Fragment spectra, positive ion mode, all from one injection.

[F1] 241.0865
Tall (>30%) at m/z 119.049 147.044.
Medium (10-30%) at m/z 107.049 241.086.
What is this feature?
The ion is C15H13O3+. It comes off at 7.6 min.
Peaks:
- 107.049 = C7H7O+
- 119.049 = C8H7O+
- 147.044 = C9H7O2+
- 241.086 = precursor

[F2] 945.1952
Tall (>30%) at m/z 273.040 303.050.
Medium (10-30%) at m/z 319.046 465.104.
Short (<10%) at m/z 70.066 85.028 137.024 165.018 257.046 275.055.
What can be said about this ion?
No annotation. It comes off at 7.0 min.

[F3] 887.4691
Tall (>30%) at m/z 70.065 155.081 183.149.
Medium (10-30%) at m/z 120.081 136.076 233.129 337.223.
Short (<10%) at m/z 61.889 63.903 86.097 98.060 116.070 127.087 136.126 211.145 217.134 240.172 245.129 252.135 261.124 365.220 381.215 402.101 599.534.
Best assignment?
C46H63N8O10+; most likely C46H62N8O10 as [M+H]+. No structure assigned. Likely class: Carboxylic acids and derivatives. It comes off at 6.7 min.
Chance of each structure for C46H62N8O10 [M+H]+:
- CCC(C)C(NC(=O)C1CCCN1C(=O)CNC(=O)C1CCCN1C(=O)C(Cc1ccccc1)NC(=O)C1CCCN1C(=O)C(N)Cc1ccc(O)cc1)C(=O)N1CCCC1C(=O)O (0.49)
- CC(C)CC(NC(=O)C1CCCN1C(=O)CNC(=O)C1CCCN1C(=O)C(Cc1ccccc1)NC(=O)C1CCCN1C(=O)C(N)Cc1ccc(O)cc1)C(=O)N1CCCC1C(=O)O (in silico) (0.04)
- something else (0.47)
Peaks:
- 70.065 = C4H8N+
- 86.097 = C5H12N+
- 98.060 = C5H8NO+
- 116.070 = C5H10NO2+
- 120.081 = C8H10N+
- 127.087 = C6H11N2O+
- 136.076 = C8H10NO+
- 155.081 = C7H11N2O2+
- 183.149 = C10H19N2O+
- 217.134 = C13H17N2O+
- 233.129 = C13H17N2O2+
- 240.172 = C12H22N3O2+
- 252.135 = C12H18N3O3+
- 261.124 = C14H17N2O3+
- 402.101 = C12H16N7O9+

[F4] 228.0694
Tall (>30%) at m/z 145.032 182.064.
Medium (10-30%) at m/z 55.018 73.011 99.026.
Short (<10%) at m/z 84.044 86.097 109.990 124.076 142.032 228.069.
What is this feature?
The ion is C10H14NO3S+. Likely class: Carboxylic acids and derivatives. It comes off at 7.6 min.
Chance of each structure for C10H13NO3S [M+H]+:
- C=CCSCC(NC(=O)C#CC)C(=O)O (in silico) (0.13)
- something else (0.87)
Peaks:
- 55.018 = C3H3O+
- 73.011 = C3H5S+
- 99.026 = C5H7S+
- 142.032 = C6H8NOS+
- 145.032 = C6H9O2S+
- 182.064 = C9H12NOS+
- 228.069 = precursor

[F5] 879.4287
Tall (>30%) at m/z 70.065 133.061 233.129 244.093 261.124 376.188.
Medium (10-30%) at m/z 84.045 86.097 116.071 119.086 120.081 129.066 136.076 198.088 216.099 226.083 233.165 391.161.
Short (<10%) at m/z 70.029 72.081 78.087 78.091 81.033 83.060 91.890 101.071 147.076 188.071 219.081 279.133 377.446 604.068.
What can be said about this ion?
C43H59N8O12+; most likely C43H58N8O12 as [M+H]+. No structure assigned. It comes off at 7.0 min.
Peaks:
- 70.029 = C3H4NO+
- 70.065 = C4H8N+
- 72.081 = C4H10N+
- 83.060 = C4H7N2+
- 84.045 = C4H6NO+
- 86.097 = C5H12N+
- 101.071 = C4H9N2O+
- 116.071 = C5H10NO2+
- 119.086 = C9H11+
- 120.081 = C8H10N+
- 129.066 = C5H9N2O2+
- 133.061 = C4H9N2O3+
- 136.076 = C8H10NO+
- 147.076 = C5H11N2O3+
- 188.071 = C11H10NO2+
- 198.088 = C8H12N3O3+
- 219.081 = C16H11O+
- 233.129 = C13H17N2O2+
- 233.165 = C14H21N2O+
- 244.093 = C9H14N3O5+
- 261.124 = C14H17N2O3+
- 279.133 = C14H19N2O4+
- 376.188 = C20H22N7O+

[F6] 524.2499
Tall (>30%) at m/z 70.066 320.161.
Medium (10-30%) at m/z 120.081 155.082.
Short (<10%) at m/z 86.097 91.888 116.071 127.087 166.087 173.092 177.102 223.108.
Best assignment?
C27H34N5O6+; most likely C27H33N5O6 as [M+H]+. No structure assigned. Likely class: Polypeptides. It comes off at 6.2 min.
Chance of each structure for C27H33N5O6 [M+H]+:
- NCC(=O)NC(Cc1ccccc1)C(=O)N1CCCC1C(=O)NCC(=O)NC(Cc1ccccc1)C(=O)O (in silico) (0.21)
- something else (0.79)
Peaks:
- 70.066 = C4H8N+
- 120.081 = C8H10N+
- 127.087 = C6H11N2O+
- 155.082 = C7H11N2O2+
- 177.102 = C10H13N2O+
- 223.108 = C11H15N2O3+
- 320.161 = C16H22N3O4+

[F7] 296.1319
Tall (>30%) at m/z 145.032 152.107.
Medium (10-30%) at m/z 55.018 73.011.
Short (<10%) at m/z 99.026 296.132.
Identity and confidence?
Tentative composition C15H22NO3S+. It comes off at 6.7 min.
Peaks:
- 55.018 = C3H3O+
- 73.011 = C3H5S+
- 99.026 = C5H7S+
- 145.032 = C6H9O2S+
- 152.107 = C9H14NO+
- 296.132 = precursor

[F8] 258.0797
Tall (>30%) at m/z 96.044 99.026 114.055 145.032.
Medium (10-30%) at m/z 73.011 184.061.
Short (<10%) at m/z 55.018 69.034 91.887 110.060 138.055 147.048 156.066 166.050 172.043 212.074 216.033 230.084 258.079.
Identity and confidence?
Tentative composition C11H16NO4S+. Likely class: Carboxylic acids and derivatives. It comes off at 7.5 min.
Peaks:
- 55.018 = C3H3O+
- 69.034 = C4H5O+
- 73.011 = C3H5S+
- 96.044 = C5H6NO+
- 99.026 = C5H7S+
- 114.055 = C5H8NO2+
- 138.055 = C7H8NO2+
- 145.032 = C6H9O2S+
- 147.048 = C6H11O2S+
- 166.050 = C8H8NO3+
- 172.043 = C7H10NO2S+
- 184.061 = C8H10NO4+
- 212.074 = C10H14NO2S+
- 258.079 = precursor

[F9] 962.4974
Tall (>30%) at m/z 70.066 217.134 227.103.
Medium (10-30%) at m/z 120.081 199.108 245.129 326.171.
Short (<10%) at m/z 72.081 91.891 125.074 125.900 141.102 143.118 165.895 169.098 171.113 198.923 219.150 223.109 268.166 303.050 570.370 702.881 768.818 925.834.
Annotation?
The ion is C48H68N9O12+. It comes off at 7.0 min.
Peaks:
- 70.066 = C4H8N+
- 72.081 = C4H10N+
- 120.081 = C8H10N+
- 169.098 = C8H13N2O2+
- 199.108 = C9H15N2O3+
- 217.134 = C13H17N2O+
- 219.150 = C13H19N2O+
- 223.109 = C11H15N2O3+
- 227.103 = C10H15N2O4+
- 245.129 = C14H17N2O2+
- 268.166 = C13H22N3O3+
- 326.171 = C15H24N3O5+

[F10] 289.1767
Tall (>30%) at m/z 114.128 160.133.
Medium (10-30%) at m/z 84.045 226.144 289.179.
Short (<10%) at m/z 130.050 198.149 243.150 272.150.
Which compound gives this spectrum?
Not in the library, but it fragments like gamma-Glutamylleucine (CC(C)CC(N=C(O)CCC(N)C(=O)O)C(=O)O) offset by +28.0313 = +C2H4. That gives C13H24N2O5 ([M+H]+). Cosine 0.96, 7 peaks. It comes off at 6.2 min.
Peaks:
- 84.045 = C4H6NO+
- 114.128 = C7H16N+
- 130.050 = C5H8NO3+
- 160.133 = C8H18NO2+
- 198.149 = C11H20NO2+
- 226.144 = C12H20NO3+
- 272.150 = C13H22NO5+
- 289.179 = precursor

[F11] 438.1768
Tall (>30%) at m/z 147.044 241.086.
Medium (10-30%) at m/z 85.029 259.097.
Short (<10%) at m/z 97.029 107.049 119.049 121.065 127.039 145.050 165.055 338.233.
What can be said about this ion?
C21H28NO9+; most likely C21H24O9 as [M+NH4]+. No structure assigned. Likely class: Stilbenes. It comes off at 7.6 min.
Peaks:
- 85.029 = C4H5O2+
- 107.049 = C7H7O+
- 119.049 = C8H7O+
- 121.065 = C8H9O+
- 147.044 = C9H7O2+
- 165.055 = C9H9O3+
- 241.086 = C15H13O3+
- 259.097 = C15H15O4+

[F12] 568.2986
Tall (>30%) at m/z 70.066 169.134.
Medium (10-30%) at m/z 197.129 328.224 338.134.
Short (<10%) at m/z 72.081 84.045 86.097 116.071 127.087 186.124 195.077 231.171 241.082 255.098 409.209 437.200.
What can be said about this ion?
C26H42N5O9+; most likely C26H41N5O9 as [M+H]+. No structure assigned. Likely class: Polypeptides. It comes off at 6.3 min.
Chance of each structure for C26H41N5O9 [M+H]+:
- CC(C)CC(NC(=O)C(NC(=O)C1CCCN1C(=O)C(CCC(=O)O)NC(=O)C1CCC(=O)N1)C(C)C)C(=O)O (in silico) (0.12)
- something else (0.88)
Peaks:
- 70.066 = C4H8N+
- 72.081 = C4H10N+
- 84.045 = C4H6NO+
- 86.097 = C5H12N+
- 116.071 = C5H10NO2+
- 169.134 = C9H17N2O+
- 197.129 = C10H17N2O2+
- 328.224 = C16H30N3O4+
- 338.134 = C15H20N3O6+
- 409.209 = C19H29N4O6+

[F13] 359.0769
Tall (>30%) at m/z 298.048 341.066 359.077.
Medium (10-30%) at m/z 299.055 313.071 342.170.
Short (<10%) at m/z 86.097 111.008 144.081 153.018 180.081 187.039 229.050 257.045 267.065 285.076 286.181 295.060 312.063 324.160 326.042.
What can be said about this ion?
C18H15O8+; most likely C18H14O8 as [M+H]+. No structure assigned. It comes off at 7.1 min.
Peaks:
- 153.018 = C7H5O4+
- 267.065 = C16H11O4+
- 285.076 = C16H13O5+
- 295.060 = C17H11O5+
- 298.048 = C16H10O6+•
- 299.055 = C16H11O6+
- 313.071 = C17H13O6+
- 341.066 = C18H13O7+
- 359.077 = precursor

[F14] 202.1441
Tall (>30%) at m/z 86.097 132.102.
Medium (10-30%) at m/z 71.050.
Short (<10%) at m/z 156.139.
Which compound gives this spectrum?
C10H20NO3+; most likely C10H19NO3 as [M+H]+. No structure assigned. Likely class: Carboxylic acids and derivatives. It comes off at 7.2 min.
Peaks:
- 71.050 = C4H7O+
- 86.097 = C5H12N+
- 132.102 = C6H14NO2+
- 156.139 = C9H18NO+

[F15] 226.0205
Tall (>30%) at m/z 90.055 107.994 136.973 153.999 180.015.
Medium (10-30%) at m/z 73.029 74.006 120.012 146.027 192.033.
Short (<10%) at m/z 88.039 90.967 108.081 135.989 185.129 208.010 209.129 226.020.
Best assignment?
C6H12NO4S2+; most likely C6H11NO4S2 as [M+H]+. No structure assigned. Likely class: Carboxylic acids and derivatives. It comes off at 7.6 min.
Peaks:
- 73.029 = C3H5O2+
- 74.006 = C2H4NS+
- 90.055 = C3H8NO2+
- 107.994 = C2H6NS2+
- 120.012 = C3H6NO2S+
- 135.989 = C3H6NOS2+
- 136.973 = C3H5O2S2+
- 146.027 = C5H8NO2S+
- 153.999 = C3H8NO2S2+
- 180.015 = C5H10NO2S2+
- 192.033 = C6H10NO4S+
- 226.020 = precursor

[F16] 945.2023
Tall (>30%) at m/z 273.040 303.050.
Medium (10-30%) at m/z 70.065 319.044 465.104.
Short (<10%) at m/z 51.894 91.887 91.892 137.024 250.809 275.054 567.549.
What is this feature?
No annotation. It comes off at 7.1 min.

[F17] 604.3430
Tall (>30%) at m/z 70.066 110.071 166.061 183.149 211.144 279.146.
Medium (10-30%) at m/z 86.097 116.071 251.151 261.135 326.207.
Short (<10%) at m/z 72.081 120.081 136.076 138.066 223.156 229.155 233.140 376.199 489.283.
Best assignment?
C29H46N7O7+; most likely C29H45N7O7 as [M+H]+. No structure assigned. Likely class: Polypeptides. It comes off at 6.1 min.
Peaks:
- 70.066 = C4H8N+
- 72.081 = C4H10N+
- 86.097 = C5H12N+
- 110.071 = C5H8N3+
- 116.071 = C5H10NO2+
- 120.081 = C8H10N+
- 138.066 = C6H8N3O+
- 166.061 = C7H8N3O2+
- 183.149 = C10H19N2O+
- 211.144 = C11H19N2O2+
- 229.155 = C11H21N2O3+
- 251.151 = C12H19N4O2+
- 261.135 = C13H17N4O2+
- 279.146 = C13H19N4O3+
- 326.207 = C16H28N3O4+
- 376.199 = C18H26N5O4+

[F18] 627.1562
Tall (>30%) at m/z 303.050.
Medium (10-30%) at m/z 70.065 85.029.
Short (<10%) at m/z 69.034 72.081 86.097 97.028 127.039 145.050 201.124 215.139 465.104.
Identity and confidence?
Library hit: c1(OC2OC(CO)C(OC3OC(CO)C(O)C(O)C3O)C(O)C2O)c(-c2ccc(O)c(O)c2)oc2cc(O)cc(O)c2c1=O; C27H30O17; [M+H]+. The isomer Quercetin 3-O-sophoroside (O=c1c(OC2OC(CO)C(O)C(O)C2OC2OC(CO)C(O)C(O)C2O)c(-c2ccc(O)c(O)c2)oc2cc(O)cc(O)c12) fits about as well. (Phenylpropanoids and polyketides > Flavonoids). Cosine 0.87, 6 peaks. It comes off at 6.4 min.
Peaks:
- 69.034 = C4H5O+
- 85.029 = C4H5O2+
- 97.028 = C5H5O2+
- 127.039 = C6H7O3+
- 145.050 = C6H9O4+
- 303.050 = C15H11O7+

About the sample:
Source given for the study: 818|Bacteroides thetaiotaomicron
Instrument: Q Exactive
Study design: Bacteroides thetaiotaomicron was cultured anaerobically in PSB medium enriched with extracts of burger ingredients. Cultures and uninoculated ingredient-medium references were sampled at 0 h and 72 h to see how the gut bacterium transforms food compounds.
Extract: C18 SPE, methanol-water (1:1)
Time: 72 h
Method: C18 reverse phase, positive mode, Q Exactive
Medium: PSB
Treatment: Onions extract
Study: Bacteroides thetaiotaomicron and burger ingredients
